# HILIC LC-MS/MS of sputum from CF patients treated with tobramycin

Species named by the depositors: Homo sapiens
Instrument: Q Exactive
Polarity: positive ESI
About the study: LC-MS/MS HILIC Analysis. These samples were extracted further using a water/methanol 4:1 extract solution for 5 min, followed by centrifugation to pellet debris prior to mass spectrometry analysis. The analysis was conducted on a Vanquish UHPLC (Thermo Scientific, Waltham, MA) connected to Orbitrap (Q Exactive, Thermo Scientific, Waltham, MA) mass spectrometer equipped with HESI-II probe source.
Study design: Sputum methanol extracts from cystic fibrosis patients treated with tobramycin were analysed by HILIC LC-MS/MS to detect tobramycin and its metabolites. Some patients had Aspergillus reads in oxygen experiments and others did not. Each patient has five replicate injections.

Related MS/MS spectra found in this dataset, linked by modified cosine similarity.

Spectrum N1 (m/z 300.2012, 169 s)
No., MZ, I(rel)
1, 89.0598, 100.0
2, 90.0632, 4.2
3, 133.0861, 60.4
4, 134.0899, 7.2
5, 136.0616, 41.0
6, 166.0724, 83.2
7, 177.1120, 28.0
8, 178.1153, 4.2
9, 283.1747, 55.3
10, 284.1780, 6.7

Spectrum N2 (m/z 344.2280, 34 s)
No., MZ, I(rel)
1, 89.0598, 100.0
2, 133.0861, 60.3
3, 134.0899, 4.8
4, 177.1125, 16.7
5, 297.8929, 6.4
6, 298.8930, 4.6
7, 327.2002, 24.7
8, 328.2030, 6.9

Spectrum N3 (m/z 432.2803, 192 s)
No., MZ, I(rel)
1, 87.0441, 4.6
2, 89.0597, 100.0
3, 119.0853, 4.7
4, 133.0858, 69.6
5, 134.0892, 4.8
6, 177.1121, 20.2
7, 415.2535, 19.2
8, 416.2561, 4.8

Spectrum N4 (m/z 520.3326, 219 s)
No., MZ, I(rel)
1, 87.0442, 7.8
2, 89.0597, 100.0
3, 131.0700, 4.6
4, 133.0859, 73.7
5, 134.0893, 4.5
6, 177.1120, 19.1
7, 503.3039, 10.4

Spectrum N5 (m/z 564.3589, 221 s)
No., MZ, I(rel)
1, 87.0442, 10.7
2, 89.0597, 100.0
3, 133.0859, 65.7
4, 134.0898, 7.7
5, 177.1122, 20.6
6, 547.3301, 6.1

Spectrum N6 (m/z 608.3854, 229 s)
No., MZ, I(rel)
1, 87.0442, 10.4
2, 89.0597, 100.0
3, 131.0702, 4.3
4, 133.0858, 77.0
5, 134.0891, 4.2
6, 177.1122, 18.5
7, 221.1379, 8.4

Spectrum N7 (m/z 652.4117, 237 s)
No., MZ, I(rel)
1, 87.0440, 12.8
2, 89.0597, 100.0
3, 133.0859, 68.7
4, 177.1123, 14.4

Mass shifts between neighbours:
N7 - N6: 44.0263 (+C2H4O)
N6 - N4: 88.0529 (+C4H8O2)
N6 - N5: 44.0265 (+C2H4O)
N4 - N3: 88.0523 (+C4H8O2)
N3 - N2: 88.0523 (+C4H8O2)
N3 - N1: 132.0791 (+C6H12O3)

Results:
N7: Formula C28H58O15, ion [M+NH4]+. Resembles HO-PEG14-OH (OCCOCCOCCOCCOCCOCCOCCOCCOCCOCCOCCOCCOCCOCCO) but not peak for peak; possibly an isomer.
N6: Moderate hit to HO-PEG13-OH, C(COCCOCCOCCOCCOCCOCCOCCOCCO)OCCOCCOCCOCCO; C26H54O14 as [M+NH4]+. The formula is firmer than the structure.
N4: [M+NH4]+ of undecaethylene glycol (C22H46O12); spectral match. OCCOCCOCCOCCOCCOCCOCCOCCOCCOCCOCCO
N5: Level 2: dodecaethylene glycol | C24H50O13 | [M+NH4]+ | OCCOCCOCCOCCOCCOCCOCCOCCOCCOCCOCCOCCO
N3: Propagated from N4 (-C4H8O2): C18H38O10 as [M+NH4]+.
N2: heptaethylene glycol, OCCOCCOCCOCCOCCOCCOCCO or a close isomer (C14H30O8, [M+NH4]+). Class: Organooxygen compounds.
N1: Peaks explained: 283.1747 C12H27O7+, 133.0861 C6H13O3+, 89.0598 C4H9O2+. C12H26O7, seen as [M+NH4]+; assigned to Hexaethylene glycol, OCCOCCOCCOCCOCCOCCO. Confidence 0.95.
